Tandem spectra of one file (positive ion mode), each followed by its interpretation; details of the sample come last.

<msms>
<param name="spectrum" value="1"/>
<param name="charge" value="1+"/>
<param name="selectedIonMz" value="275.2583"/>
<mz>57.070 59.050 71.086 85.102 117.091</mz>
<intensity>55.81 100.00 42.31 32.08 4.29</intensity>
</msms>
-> Ion C16H35O3+, likely [M+H]+ of C16H34O3; structure open. Estimated probability 0.98. It comes off at 1.9 min. Collision energy 35.
Chance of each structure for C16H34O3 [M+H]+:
- 1-(1-decoxypropan-2-yloxy)propan-2-ol, CCCCCCCCCCOCC(C)OCC(C)O: 0.11
- CC(C)CCCC(C)CCOCC(C)OCC(C)O (in silico): 0.08
- something else: 0.81

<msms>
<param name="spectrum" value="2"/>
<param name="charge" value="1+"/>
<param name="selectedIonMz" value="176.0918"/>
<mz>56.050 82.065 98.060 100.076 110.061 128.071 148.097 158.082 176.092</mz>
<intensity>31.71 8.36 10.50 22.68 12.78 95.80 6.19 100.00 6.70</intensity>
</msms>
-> Ion C7H14NO4+, likely [M+H]+ of C7H13NO4; structure open. Estimated probability 0.93. It comes off at 1.8 min. Collision energy 35.

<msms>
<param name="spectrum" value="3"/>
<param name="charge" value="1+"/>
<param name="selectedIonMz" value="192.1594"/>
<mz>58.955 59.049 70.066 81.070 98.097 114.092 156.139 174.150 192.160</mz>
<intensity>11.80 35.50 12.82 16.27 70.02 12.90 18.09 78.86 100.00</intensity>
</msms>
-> Tentative: Triisopropanolamine (C9H21NO3, [M+H]+), CC(O)CN(CC(C)O)CC(C)O, or a close isomer. It comes off at 1.9 min. Collision energy 35.

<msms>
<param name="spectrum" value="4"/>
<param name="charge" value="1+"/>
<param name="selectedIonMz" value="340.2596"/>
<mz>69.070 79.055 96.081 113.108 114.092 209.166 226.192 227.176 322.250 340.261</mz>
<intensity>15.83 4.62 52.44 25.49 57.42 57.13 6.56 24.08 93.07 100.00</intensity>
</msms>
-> The ion is C18H34N3O3+. Likely class: Lactams. Estimated probability 0.99. It comes off at 1.8 min. Collision energy 35.

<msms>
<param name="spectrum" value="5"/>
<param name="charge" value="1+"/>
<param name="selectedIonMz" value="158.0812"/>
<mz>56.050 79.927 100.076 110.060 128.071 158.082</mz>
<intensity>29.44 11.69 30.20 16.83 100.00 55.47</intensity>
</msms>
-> The ion is C7H12NO3+. Estimated probability 1.00. It comes off at 1.9 min. Collision energy 35.

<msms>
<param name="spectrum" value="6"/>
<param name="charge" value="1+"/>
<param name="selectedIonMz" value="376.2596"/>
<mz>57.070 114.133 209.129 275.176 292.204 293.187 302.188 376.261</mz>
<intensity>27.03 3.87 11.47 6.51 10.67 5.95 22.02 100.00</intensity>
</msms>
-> The ion is C21H34N3O3+. Likely class: Benzene and substituted derivatives. Estimated probability 0.97. It comes off at 1.8 min. Collision energy 35.

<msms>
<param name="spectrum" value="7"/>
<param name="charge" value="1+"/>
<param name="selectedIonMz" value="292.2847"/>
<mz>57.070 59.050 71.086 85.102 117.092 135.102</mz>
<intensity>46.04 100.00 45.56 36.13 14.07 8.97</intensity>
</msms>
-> Ion C16H38NO3+, likely [M+NH4]+ of C16H34O3; structure open. Estimated probability 0.95. It comes off at 1.8 min. Collision energy 35.

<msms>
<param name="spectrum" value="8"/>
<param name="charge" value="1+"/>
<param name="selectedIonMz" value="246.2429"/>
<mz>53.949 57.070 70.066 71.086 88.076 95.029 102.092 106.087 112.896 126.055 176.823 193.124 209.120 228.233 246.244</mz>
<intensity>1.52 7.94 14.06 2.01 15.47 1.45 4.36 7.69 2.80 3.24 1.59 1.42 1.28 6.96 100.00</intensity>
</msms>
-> The ion is C14H32NO2+. Estimated probability 1.00. It comes off at 1.9 min. Collision energy 35.

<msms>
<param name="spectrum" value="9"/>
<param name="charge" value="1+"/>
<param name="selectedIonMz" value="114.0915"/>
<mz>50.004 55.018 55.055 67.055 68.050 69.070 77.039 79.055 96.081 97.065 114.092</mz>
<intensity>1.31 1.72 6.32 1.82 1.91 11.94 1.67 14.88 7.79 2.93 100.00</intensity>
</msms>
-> The ion is C6H12NO+. Estimated probability 1.00. It comes off at 1.8 min. Collision energy 35.

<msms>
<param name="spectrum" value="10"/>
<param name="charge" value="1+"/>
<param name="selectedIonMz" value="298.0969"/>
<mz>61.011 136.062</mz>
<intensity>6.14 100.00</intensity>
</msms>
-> [M+H]+ of C11H15N5O3S: 5'-methylthioadenosine, CSCC1OC(n2cnc3c(N)ncnc32)C(O)C1O. Likely class: 5'-deoxyribonucleosides. Estimated probability 0.96. It comes off at 1.8 min. Collision energy 35.
Chance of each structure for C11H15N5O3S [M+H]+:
- 5'-methylthioadenosine, CSCC1OC(n2cnc3c(N)ncnc32)C(O)C1O: 0.96
- something else: 0.04

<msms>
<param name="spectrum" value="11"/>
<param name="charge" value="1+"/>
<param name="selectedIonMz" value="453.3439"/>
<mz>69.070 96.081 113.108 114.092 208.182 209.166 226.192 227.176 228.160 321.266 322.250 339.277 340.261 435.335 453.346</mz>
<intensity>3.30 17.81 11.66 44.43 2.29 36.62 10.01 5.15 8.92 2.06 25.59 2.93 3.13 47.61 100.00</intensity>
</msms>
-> The ion is C24H45N4O4+. Likely class: Lactams. Estimated probability 0.99. It comes off at 1.9 min. Collision energy 35.

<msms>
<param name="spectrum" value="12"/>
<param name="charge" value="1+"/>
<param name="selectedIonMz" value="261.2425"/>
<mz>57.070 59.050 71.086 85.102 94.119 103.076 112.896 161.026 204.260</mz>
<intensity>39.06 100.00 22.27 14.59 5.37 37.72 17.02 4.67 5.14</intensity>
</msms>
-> Ion C15H33O3+, likely [M+H]+ of C15H32O3; structure open. Likely class: Organooxygen compounds. Estimated probability 0.97. It comes off at 1.8 min. Collision energy 35.
Chance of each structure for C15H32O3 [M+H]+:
- 1-[2-(2-methoxyethoxy)ethoxy]decane, CCCCCCCCCCOCCOCCOC: 0.45
- something else: 0.55

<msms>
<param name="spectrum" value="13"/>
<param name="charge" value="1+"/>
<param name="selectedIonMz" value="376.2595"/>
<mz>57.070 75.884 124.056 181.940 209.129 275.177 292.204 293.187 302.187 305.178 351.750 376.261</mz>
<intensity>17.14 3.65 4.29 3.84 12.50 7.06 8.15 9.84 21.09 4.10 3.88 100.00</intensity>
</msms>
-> The ion is C21H34N3O3+. Likely class: Benzene and substituted derivatives. Estimated probability 0.97. It comes off at 1.9 min. Collision energy 35.

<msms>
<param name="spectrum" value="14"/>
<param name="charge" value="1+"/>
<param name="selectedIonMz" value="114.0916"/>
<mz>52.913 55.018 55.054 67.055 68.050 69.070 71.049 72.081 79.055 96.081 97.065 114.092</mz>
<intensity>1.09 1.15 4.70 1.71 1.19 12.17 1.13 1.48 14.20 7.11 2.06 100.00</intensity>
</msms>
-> The ion is C6H12NO+. Estimated probability 1.00. It comes off at 1.9 min. Collision energy 35.

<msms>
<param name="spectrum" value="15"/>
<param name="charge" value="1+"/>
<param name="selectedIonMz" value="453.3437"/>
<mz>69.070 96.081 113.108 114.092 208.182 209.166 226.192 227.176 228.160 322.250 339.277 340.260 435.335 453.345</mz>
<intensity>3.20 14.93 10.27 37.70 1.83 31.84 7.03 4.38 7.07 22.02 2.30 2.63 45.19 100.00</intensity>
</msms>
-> The ion is C24H45N4O4+. Likely class: Lactams. Estimated probability 0.99. It comes off at 1.8 min. Collision energy 35.

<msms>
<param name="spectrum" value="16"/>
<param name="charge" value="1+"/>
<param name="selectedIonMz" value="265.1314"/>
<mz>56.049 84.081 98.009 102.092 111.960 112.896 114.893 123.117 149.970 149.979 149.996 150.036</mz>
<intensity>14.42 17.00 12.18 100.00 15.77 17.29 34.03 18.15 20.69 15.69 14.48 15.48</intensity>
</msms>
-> The ion is C12H22KN2O2+. Another ion of the same compound would help confirm this. Estimated probability 0.90. It comes off at 1.8 min. Collision energy 35.

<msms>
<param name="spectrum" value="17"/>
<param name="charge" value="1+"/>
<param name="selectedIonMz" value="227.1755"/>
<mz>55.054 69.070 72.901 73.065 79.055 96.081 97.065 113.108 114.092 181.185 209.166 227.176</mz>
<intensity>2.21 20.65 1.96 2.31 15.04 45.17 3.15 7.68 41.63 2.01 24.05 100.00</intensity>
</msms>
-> The ion is C12H23N2O2+. Estimated probability 0.99. It comes off at 1.8 min. Collision energy 35.

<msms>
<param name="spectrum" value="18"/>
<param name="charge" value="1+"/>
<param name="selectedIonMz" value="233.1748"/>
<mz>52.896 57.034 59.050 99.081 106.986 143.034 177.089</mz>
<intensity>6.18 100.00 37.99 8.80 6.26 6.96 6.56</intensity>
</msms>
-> The ion is C12H25O4+. Estimated probability 0.99. It comes off at 1.9 min. Collision energy 35.
Chance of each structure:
- C=CCOCC(C)OCC(C)OCC(C)O as [M+H]+: 0.15
- Tetrapropylene glycol, CC(O)COC(C)COC(C)COC(C)CO as [M+H-H2O]+: 0.05
- something else: 0.80

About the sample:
Source: Vibrio cholerae
Mass spectrometer: Thermo Fusion Orbitrap
Study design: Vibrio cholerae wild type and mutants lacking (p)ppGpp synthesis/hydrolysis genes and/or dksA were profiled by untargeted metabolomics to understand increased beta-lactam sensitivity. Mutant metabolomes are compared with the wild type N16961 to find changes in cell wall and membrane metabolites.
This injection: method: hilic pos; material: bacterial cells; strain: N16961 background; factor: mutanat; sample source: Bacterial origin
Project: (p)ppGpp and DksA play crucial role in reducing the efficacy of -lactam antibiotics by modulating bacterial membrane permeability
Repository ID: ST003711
